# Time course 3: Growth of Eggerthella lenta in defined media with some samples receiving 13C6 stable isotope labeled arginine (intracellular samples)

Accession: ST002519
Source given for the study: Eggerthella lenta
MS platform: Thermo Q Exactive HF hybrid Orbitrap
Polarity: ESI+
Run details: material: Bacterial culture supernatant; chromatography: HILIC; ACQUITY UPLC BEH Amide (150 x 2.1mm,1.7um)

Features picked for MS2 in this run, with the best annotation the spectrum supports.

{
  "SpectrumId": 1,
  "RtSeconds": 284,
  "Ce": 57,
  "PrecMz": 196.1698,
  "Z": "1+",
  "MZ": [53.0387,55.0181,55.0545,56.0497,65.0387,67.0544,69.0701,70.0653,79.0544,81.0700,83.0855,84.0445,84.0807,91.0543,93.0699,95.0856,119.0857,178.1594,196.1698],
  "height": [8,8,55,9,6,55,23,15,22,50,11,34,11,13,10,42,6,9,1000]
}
C12H22NO+; most likely C12H21NO as [M+H]+. No structure assigned.
Annotated peaks: 196.1698 = C12H22NO+ precursor; 178.1594 = C12H20N+; 119.0857 = C9H11+; 95.0856 = C7H11+; 93.0699 = C7H9+; 91.0543 = C7H7+; 84.0807 = C5H10N+; 84.0445 = C4H6NO+; 83.0855 = C6H11+; 81.0700 = C6H9+; 79.0544 = C6H7+; 70.0653 = C4H8N+; 69.0701 = C5H9+; 67.0544 = C5H7+; 65.0387 = C5H5+; 56.0497 = C3H6N+; 55.0545 = C4H7+; 55.0181 = C3H3O+; 53.0387 = C4H5+
Chance of each structure for C12H21NO [M+H]+: 5-[(E)-oct-1-enyl]pyrrolidin-2-one, CCCCCCC=CC1CCC(=O)N1: 17%; other: 83%

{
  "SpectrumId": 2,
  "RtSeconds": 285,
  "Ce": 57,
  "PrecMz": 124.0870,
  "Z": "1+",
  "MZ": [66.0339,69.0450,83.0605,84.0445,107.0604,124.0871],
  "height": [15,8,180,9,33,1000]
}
The ion is C6H10N3+.
Annotated peaks: 124.0871 = C6H10N3+ precursor; 107.0604 = C6H7N2+; 83.0605 = C4H7N2+; 69.0450 = C3H5N2+; 66.0339 = C4H4N+

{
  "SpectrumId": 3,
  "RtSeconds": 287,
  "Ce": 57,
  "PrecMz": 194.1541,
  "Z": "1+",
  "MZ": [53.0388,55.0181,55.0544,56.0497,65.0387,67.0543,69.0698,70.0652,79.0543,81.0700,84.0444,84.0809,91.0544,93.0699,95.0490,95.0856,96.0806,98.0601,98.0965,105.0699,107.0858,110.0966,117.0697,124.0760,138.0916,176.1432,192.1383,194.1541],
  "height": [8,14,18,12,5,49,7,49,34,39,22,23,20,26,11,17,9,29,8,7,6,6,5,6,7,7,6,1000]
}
C12H20NO+; most likely C12H19NO as [M+H]+. No structure assigned.
Annotated peaks: 194.1541 = C12H20NO+ precursor; 176.1432 = C12H18N+; 138.0916 = C8H12NO+; 124.0760 = C7H10NO+; 117.0697 = C9H9+; 110.0966 = C7H12N+; 107.0858 = C8H11+; 105.0699 = C8H9+; 98.0965 = C6H12N+; 98.0601 = C5H8NO+; 96.0806 = C6H10N+; 95.0856 = C7H11+; 95.0490 = C6H7O+; 93.0699 = C7H9+; 91.0544 = C7H7+; 84.0809 = C5H10N+; 84.0444 = C4H6NO+; 81.0700 = C6H9+; 79.0543 = C6H7+; 70.0652 = C4H8N+; 69.0698 = C5H9+; 67.0543 = C5H7+; 65.0387 = C5H5+; 56.0497 = C3H6N+; 55.0544 = C4H7+; 55.0181 = C3H3O+; 53.0388 = C4H5+
Chance of each structure for C12H19NO [M+H]+: 1-azatricyclo[7.3.1.05,13]tridecan-2-one, O=C1CCC2CCCC3CCCN1C32: 15%; 4-methyl-9-azatricyclo[7.3.0.03,5]dodecan-8-one, CC1C2CCC(=O)N3CCCC3CC12: 6%; C=CCC1CCCC(=O)N2CCCC12: 5%; other: 74%

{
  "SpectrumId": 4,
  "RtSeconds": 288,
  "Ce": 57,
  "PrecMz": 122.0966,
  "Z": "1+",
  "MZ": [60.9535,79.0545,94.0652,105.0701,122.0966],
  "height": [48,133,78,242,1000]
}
C8H12N+; most likely C8H11N as [M+H]+. No structure assigned.
Annotated peaks: 122.0966 = C8H12N+ precursor; 105.0701 = C8H9+; 94.0652 = C6H8N+; 79.0545 = C6H7+
Chance of each structure for C8H11N [M+H]+: Phenethylamine, NCCc1ccccc1: 34%; 2-Ethylaniline, CCc1ccccc1N: 3%; other: 63%

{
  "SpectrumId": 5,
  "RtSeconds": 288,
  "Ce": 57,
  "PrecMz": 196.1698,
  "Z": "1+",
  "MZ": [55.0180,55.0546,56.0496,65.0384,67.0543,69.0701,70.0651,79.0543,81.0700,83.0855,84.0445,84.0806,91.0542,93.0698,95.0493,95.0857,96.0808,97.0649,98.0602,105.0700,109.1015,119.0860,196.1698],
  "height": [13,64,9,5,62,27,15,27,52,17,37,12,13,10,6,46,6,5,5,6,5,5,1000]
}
C12H22NO+; most likely C12H21NO as [M+H]+. No structure assigned.
Annotated peaks: 196.1698 = C12H22NO+ precursor; 119.0860 = C9H11+; 109.1015 = C8H13+; 105.0700 = C8H9+; 98.0602 = C5H8NO+; 97.0649 = C6H9O+; 96.0808 = C6H10N+; 95.0857 = C7H11+; 95.0493 = C6H7O+; 93.0698 = C7H9+; 91.0542 = C7H7+; 84.0806 = C5H10N+; 84.0445 = C4H6NO+; 83.0855 = C6H11+; 81.0700 = C6H9+; 79.0543 = C6H7+; 70.0651 = C4H8N+; 69.0701 = C5H9+; 67.0543 = C5H7+; 65.0384 = C5H5+; 56.0496 = C3H6N+; 55.0546 = C4H7+; 55.0180 = C3H3O+
Chance of each structure for C12H21NO [M+H]+: 5-[(E)-oct-1-enyl]pyrrolidin-2-one, CCCCCCC=CC1CCC(=O)N1: 16%; other: 84%

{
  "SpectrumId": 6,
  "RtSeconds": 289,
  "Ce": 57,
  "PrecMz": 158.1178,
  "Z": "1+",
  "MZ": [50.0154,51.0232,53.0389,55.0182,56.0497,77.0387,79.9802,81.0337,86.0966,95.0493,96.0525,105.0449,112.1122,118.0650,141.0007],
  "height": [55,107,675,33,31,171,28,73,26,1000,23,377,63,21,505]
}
The ion is C8H16NO2+.
Annotated peaks: 112.1122 = C7H14N+; 95.0493 = C6H7O+; 81.0337 = C5H5O+; 77.0387 = C6H5+; 53.0389 = C4H5+; 51.0232 = C4H3+

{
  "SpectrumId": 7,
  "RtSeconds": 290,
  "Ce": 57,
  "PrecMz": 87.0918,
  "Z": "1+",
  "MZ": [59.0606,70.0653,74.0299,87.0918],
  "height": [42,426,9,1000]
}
The ion is C4H11N2+.
Annotated peaks: 87.0918 = C4H11N2+ precursor; 70.0653 = C4H8N+; 59.0606 = C2H7N2+
Chance of each structure for C4H10N2 [M+H]+: 3-iminobutan-2-amine, CC(=N)C(C)N: 8%; 2-methylcyclopropane-1,1-diamine, CC1CC1(N)N: 3%; other: 89%

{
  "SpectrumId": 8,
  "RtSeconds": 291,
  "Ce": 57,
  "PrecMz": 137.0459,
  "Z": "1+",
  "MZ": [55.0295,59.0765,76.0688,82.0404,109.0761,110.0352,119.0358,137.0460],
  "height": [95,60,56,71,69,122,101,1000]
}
C5H5N4O+; most likely C5H4N4O as [M+H]+. No structure assigned.
Annotated peaks: 137.0460 = C5H5N4O+ precursor; 119.0358 = C5H3N4+; 110.0352 = C4H4N3O+; 82.0404 = C3H4N3+; 55.0295 = C2H3N2+
Chance of each structure for C5H4N4O [M+H]+: Allopurinol, Oc1ncnc2n[nH]cc12: 34%; Hypoxanthine, Oc1ncnc2nc[nH]c12: 9%; 8H-purin-2-ol, Oc1ncc2c(n1)=NCN=2: 8%; other: 49%
